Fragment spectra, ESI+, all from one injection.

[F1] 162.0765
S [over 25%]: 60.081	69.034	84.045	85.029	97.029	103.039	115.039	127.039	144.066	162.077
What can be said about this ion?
Composition C6H12NO4+; not identified further. Confidence 1.00. RT 8.4 min. CE 40.

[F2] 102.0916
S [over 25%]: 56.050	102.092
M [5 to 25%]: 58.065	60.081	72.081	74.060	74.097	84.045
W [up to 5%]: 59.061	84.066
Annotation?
Composition C5H12NO+; not identified further. Likely class: Carboxylic acids and derivatives. Possibly formed in the source. Confidence 1.00. RT 8.4 min. CE 40.

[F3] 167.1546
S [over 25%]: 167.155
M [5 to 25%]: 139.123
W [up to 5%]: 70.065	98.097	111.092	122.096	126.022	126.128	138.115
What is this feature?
Composition C10H19N2+; not identified further. Confidence 1.00. RT 8.4 min. CE 40.

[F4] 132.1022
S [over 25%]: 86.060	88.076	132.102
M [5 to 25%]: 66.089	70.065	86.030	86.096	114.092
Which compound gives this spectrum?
Composition C6H14NO2+; not identified further. Confidence 1.00. RT 8.4 min. CE 40.
Structure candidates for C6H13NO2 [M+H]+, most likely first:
  3-(ethylamino)-4-hydroxybutan-2-one, CCNC(CO)C(C)=O, p=0.27
  4-(2-Hydroxyethyl)morpholine, OCCN1CCOCC1, p=0.18
  3-(dimethylamino)-4-hydroxybutan-2-one, CC(=O)C(CO)N(C)C, p=0.05
  none of these, p=0.50

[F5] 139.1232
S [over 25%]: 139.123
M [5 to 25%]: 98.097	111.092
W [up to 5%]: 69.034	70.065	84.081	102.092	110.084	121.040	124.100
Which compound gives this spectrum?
Composition C8H15N2+; not identified further. Confidence 1.00. RT 8.4 min. CE 40.

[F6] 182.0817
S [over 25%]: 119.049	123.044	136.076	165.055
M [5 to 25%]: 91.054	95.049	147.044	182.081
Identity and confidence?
[M+H]+, C9H11NO3, NC(Cc1ccc(O)cc1)C(=O)O, Tyrosine [level 2]. Class: Organic acids and derivatives / Carboxylic acids and derivatives. RT 8.5 min. CE 40.

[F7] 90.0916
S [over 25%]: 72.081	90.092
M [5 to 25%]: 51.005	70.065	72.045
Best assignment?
Composition C4H12NO+; not identified further. Likely class: Organonitrogen compounds. Possibly formed in the source. Confidence 1.00. RT 8.5 min. CE 40.

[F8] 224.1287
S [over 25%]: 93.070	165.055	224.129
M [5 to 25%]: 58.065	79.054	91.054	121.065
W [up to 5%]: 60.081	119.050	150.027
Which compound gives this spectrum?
Composition C12H18NO3+; not identified further. Confidence 1.00. RT 8.5 min. CE 40.
Structure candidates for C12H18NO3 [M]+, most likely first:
  tyrosine betaine, C[N+](C)(C)C(Cc1ccc(O)cc1)C(=O)O, p=0.10
  C[N+](C)(C)CC(OC(=O)O)c1ccccc1 (in silico), p=0.05
  none of these, p=0.85

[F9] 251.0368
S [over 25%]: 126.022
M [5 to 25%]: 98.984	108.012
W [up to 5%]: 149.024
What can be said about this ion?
Composition C4H15N2O6S2+; not identified further. Confidence 0.98. RT 8.5 min. CE 40.

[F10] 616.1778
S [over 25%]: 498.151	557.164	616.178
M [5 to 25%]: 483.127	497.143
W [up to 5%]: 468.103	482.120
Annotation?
No annotation. RT 8.5 min. CE 40.

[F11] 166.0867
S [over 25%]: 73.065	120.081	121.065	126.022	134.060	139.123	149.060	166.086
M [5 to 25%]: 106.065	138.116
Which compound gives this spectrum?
Composition C9H12NO2+; not identified further. Confidence 1.00. RT 8.5 min. CE 40.

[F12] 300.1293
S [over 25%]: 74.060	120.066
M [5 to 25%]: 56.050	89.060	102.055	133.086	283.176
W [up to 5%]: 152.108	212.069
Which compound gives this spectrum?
The ion is best explained as C10H22NO9+. RT 8.5 min. CE 40.

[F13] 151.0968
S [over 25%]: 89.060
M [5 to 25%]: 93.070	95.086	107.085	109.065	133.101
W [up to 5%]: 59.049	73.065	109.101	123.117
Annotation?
Ion C6H15O4+, likely [M+H]+ of C6H14O4; structure open. Likely class: Organooxygen compounds. Confidence 1.00. RT 8.5 min. CE 40.
Structure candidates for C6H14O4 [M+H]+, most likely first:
  Triethylene glycol, OCCOCCOCCO, p=0.52
  none of these, p=0.48

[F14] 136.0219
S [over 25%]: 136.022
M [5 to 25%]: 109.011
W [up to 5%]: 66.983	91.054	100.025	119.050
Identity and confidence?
Composition C7H6NS+; not identified further. Confidence 1.00. RT 8.5 min. CE 40.

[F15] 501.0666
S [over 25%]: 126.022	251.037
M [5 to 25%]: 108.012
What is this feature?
No annotation. RT 8.5 min. CE 40.

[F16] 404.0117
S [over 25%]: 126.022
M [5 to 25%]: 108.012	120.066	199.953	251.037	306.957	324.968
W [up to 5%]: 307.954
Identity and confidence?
Not annotated. RT 8.5 min. CE 40.

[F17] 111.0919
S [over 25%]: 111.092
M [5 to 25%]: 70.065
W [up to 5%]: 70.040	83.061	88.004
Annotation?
Composition C6H11N2+; not identified further. Confidence 0.99. RT 8.5 min. CE 40.

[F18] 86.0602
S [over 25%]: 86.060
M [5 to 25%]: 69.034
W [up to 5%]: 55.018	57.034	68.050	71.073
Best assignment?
Composition C4H8NO+; not identified further. Confidence 0.99. RT 8.5 min. CE 40.

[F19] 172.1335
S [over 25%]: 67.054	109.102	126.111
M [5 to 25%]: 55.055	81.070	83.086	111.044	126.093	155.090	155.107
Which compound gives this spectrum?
Composition C9H18NO2+; not identified further. Confidence 1.00. RT 8.5 min. CE 40.

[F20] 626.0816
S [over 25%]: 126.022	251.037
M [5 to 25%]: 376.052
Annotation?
No confident match or formula. RT 8.5 min. CE 40.

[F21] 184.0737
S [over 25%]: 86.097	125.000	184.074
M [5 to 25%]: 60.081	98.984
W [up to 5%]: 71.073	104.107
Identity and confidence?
Composition C5H15NO4P+; not identified further. Confidence 1.00. RT 8.6 min. CE 40.

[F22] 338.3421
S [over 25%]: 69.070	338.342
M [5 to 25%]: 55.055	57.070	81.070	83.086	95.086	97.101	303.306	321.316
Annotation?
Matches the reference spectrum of FA 22:1 amide: C22H43NO, ion [M+H]+. Class: fatty acid amide. RT 8.6 min. CE 40.

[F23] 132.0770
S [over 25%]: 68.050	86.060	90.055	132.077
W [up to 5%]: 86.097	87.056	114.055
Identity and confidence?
C4H9N3O2, seen as [M+H]+. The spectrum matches Creatine, CN(CC(=O)O)C(=N)N (MSI level 2). Class: Organic acids and derivatives / Carboxylic acids and derivatives. RT 8.6 min. CE 40.

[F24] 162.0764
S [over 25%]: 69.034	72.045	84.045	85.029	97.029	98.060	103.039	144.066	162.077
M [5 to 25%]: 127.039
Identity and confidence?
Composition C6H12NO4+; not identified further. Confidence 1.00. RT 8.6 min. CE 40.

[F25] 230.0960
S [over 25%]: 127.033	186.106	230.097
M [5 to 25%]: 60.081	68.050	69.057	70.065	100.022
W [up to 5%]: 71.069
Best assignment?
Level 2: Ergothioneine | C9H15N3O2S | [M+H]+ | C[N+](C)(C)C(Cc1c[nH]c(=S)[nH]1)C(=O)[O-]. (Organic acids and derivatives / Carboxylic acids and derivatives). RT 8.6 min. CE 40.

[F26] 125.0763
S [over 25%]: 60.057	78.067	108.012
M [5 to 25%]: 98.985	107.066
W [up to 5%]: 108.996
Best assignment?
Unassigned. RT 8.6 min. CE 40.

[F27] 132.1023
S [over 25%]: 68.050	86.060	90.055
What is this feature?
Ion C6H14NO2+, likely [M+H]+ of C6H13NO2; structure open. Confidence 0.92. RT 8.6 min. CE 40.

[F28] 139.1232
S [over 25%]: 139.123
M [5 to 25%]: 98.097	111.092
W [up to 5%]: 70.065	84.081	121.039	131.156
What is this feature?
Composition C8H15N2+; not identified further. Confidence 1.00. RT 8.6 min. CE 40.

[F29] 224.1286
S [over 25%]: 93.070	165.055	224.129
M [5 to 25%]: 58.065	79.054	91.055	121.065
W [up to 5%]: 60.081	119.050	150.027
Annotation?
Composition C12H18NO3+; not identified further. Confidence 1.00. RT 8.6 min. CE 40.
Structure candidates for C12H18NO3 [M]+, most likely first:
  tyrosine betaine, C[N+](C)(C)C(Cc1ccc(O)cc1)C(=O)O, p=0.10
  C[N+](C)(C)CC(OC(=O)O)c1ccccc1 (in silico), p=0.05
  none of these, p=0.85

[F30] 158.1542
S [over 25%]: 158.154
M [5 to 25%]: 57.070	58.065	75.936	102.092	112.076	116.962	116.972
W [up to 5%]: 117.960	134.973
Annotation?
Composition C9H20NO+; not identified further. Confidence 0.97. RT 8.7 min. CE 40.

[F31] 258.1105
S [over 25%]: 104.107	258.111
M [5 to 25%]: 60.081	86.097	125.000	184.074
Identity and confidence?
Unassigned. RT 8.7 min. CE 40.

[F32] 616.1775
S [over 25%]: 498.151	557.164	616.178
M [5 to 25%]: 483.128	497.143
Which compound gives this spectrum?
Unassigned. RT 8.7 min. CE 40.

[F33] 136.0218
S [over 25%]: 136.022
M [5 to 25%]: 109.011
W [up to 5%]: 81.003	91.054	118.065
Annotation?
Composition C7H6NS+; not identified further. Confidence 1.00. RT 8.7 min. CE 40.

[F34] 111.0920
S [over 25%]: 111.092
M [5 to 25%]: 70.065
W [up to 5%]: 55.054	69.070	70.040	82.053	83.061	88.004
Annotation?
Composition C6H11N2+; not identified further. Confidence 1.00. RT 8.7 min. CE 40.

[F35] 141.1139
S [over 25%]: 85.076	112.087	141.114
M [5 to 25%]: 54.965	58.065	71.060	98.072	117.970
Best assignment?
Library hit: Methenamine; C6H12N4; [M+H]+; C1N2CN3CN1CN(C2)C3. A positional isomer or stereoisomer could give the same spectrum. RT 8.7 min. CE 40.

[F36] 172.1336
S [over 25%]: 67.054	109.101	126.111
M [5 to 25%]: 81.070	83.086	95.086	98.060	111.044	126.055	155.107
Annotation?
Composition C9H18NO2+; not identified further. Confidence 1.00. RT 8.7 min. CE 40.

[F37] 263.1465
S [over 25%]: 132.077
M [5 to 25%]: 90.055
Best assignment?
Composition C8H19N6O4+; not identified further. Likely class: Carboxylic acids and derivatives. Confidence 0.96. RT 8.7 min. CE 40.

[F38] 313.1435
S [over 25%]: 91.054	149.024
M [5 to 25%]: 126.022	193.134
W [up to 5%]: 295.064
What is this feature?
No annotation. RT 8.8 min. CE 40.

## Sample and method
Acquired on: Thermo Q Exactive HF-X Orbitrap
Study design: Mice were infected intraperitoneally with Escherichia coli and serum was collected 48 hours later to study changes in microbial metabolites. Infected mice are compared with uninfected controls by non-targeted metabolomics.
Method: positive ion data-dependent MS/MS
Run type: pooled QC
Sample: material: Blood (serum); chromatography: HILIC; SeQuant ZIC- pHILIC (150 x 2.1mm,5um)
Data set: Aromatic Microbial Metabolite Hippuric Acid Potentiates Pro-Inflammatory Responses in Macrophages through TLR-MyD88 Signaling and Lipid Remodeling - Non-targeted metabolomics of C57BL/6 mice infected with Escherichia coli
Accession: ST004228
